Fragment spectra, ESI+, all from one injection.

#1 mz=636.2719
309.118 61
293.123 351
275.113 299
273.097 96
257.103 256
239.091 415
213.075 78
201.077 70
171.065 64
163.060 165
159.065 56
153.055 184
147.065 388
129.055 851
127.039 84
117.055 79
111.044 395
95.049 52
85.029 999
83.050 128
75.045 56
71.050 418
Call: Likely formula C24H42O18 ([M+NH4]+, ion C24H46NO18+). tR 1.9 min.
Assigned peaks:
- 71.050 C4H7O+
- 75.045 C3H7O2+
- 83.050 C5H7O+
- 85.029 C4H5O2+
- 95.049 C6H7O+
- 111.044 C6H7O2+
- 117.055 C5H9O3+
- 127.039 C6H7O3+
- 129.055 C6H9O3+
- 147.065 C6H11O4+
- 153.055 C8H9O3+
- 159.065 C7H11O4+
- 163.060 C6H11O5+
- 171.065 C8H11O4+
- 201.077 C9H13O5+
- 213.075 C10H13O5+
- 239.091 C12H15O5+
- 257.103 C12H17O6+
- 273.097 C12H17O7+
- 275.113 C12H19O7+
- 293.123 C12H21O8+
- 309.118 C12H21O9+

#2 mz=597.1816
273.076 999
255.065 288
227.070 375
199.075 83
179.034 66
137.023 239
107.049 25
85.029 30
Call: Composition C27H33O15+; not identified further. Class: Flavonoids. tR 1.9 min.
Assigned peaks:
- 137.023 C7H5O3+
- 179.034 C9H7O4+
- 199.075 C13H11O2+
- 227.070 C14H11O3+
- 255.065 C15H11O4+
- 273.076 C15H13O5+

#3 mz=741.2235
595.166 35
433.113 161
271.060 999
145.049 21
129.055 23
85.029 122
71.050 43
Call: Level 3: related to the [M+H]+ ion of Kaempferol 3-O-neohesperidoside 7-O-glucoside, CC1OC(OC2C(Oc3c(-c4ccc(O)cc4)oc4cc(OC5OC(CO)C(O)C(O)C5O)cc(O)c4c3=O)OC(CO)C(O)C2O)C(O)C(O)C1O, with -O (-15.9949 Da). (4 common, 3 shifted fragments) Formula C33H40O19, [M+H]+. Most simply one oxygen fewer (a deoxy form), position undetermined. tR 1.9 min.
Assigned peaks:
- 71.050 C4H7O+
- 85.029 C4H5O2+
- 129.055 C6H9O3+
- 145.049 C6H9O4+
- 271.060 C15H11O5+
- 433.113 C21H21O10+
- 595.166 C27H31O15+

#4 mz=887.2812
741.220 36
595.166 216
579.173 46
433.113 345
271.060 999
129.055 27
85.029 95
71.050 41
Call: Level 3: related to the [M+H]+ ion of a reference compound, CC1OC(OCC2OC(Oc3c(-c4ccc(O)cc4)oc4cc(OC5OC(CO)C(O)C(O)C5OC5OC(C)C(O)C(O)C5O)cc(O)c4c3=O)C(O)C(O)C2O)C(O)C(O)C1O, with -O (-15.9949 Da). (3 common, 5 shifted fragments) That gives C39H50O23 ([M+H]+). Most simply one oxygen fewer (a deoxy form), position undetermined. The link is tentative. tR 2.0 min.
Assigned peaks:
- 71.050 C4H7O+
- 85.029 C4H5O2+
- 129.055 C6H9O3+
- 271.060 C15H11O5+
- 433.113 C21H21O10+
- 579.173 C27H31O14+
- 595.166 C27H31O15+

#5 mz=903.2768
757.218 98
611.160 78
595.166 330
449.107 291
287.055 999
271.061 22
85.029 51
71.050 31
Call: Likely formula C39H50O24 ([M+H]+, ion C39H51O24+). Class: Flavonoids. tR 2.0 min.
Assigned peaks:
- 85.029 C4H5O2+
- 287.055 C15H11O6+
- 449.107 C21H21O11+
- 595.166 C27H31O15+
- 611.160 C27H31O16+
- 757.218 C33H41O20+

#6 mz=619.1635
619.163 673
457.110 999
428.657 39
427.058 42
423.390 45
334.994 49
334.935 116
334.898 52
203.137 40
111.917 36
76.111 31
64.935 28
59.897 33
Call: Composition C27H32NaO15+; not identified further. tR 2.9 min.
Assigned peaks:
- 457.110 C21H22NaO10+
- 619.163 C27H32NaO15+ precursor

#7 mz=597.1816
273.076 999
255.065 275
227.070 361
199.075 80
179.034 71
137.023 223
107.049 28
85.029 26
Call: Composition C27H33O15+; not identified further. Class: Flavonoids. tR 3.1 min.
Assigned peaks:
- 137.023 C7H5O3+
- 179.034 C9H7O4+
- 199.075 C13H11O2+
- 227.070 C14H11O3+
- 255.065 C15H11O4+
- 273.076 C15H13O5+

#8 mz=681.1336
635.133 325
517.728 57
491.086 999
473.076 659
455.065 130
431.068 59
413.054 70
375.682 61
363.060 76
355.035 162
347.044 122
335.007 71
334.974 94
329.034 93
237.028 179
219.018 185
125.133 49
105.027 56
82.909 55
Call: Not annotated. tR 3.1 min.

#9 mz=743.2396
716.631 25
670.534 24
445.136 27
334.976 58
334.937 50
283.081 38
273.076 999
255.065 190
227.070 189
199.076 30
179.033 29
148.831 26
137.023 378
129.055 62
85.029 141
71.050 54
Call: Composition C33H43O19+; not identified further. Class: Flavonoids. tR 3.1 min.
Assigned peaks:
- 71.050 C4H7O+
- 85.029 C4H5O2+
- 129.055 C6H9O3+
- 137.023 C7H5O3+
- 227.070 C14H11O3+
- 255.065 C15H11O4+
- 273.076 C15H13O5+
- 334.937 C5H3O17+

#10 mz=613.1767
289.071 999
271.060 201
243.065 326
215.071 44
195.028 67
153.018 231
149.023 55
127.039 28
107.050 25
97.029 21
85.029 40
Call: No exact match. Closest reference: Quercetin 3-O-sophoroside, O=c1c(OC2OC(CO)C(O)C(O)C2OC2OC(CO)C(O)C(O)C2O)c(-c2ccc(O)c(O)c2)oc2cc(O)cc(O)c12 ([M+H]+ 627.1556), shifted by -13.9793 (+H2 -O). 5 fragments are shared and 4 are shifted. Likely C27H32O16, observed as [M+H]+. Reads as a carbonyl reduced to CH2. The formula is firmer than the structure. tR 3.3 min.
Assigned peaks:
- 85.029 C4H5O2+
- 97.029 C5H5O2+
- 127.039 C6H7O3+
- 153.018 C7H5O4+
- 215.071 C13H11O3+
- 243.065 C14H11O4+
- 271.060 C15H11O5+
- 289.071 C15H13O6+

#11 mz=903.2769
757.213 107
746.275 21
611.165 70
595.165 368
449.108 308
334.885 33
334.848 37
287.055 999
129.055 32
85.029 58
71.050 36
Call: Likely formula C39H50O24 ([M+H]+, ion C39H51O24+). tR 3.4 min.
Assigned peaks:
- 85.029 C4H5O2+
- 287.055 C15H11O6+
- 449.108 C21H21O11+
- 595.165 C27H31O15+
- 611.165 C20H35O21+

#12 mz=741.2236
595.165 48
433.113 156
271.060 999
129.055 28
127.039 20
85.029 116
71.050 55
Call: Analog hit: Kaempferol 3-O-neohesperidoside 7-O-glucoside | CC1OC(OC2C(Oc3c(-c4ccc(O)cc4)oc4cc(OC5OC(CO)C(O)C(O)C5O)cc(O)c4c3=O)OC(CO)C(O)C2O)C(O)C(O)C1O | [M+H]+ | delta -15.9949 | -O. 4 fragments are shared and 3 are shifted. Likely C33H40O19, observed as [M+H]+. Likely change: one oxygen fewer (a deoxy form). tR 3.6 min.
Assigned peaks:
- 71.050 C4H7O+
- 85.029 C4H5O2+
- 129.055 C6H9O3+
- 271.060 C15H11O5+
- 433.113 C21H21O10+
- 595.165 C27H31O15+

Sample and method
Organism: Baptisia tinctoria
Instrument: Orbitrap Fusion
Material: stem
Setting: botanical garden, adult live plants
Title: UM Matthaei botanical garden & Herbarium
Tags: Plant peptides
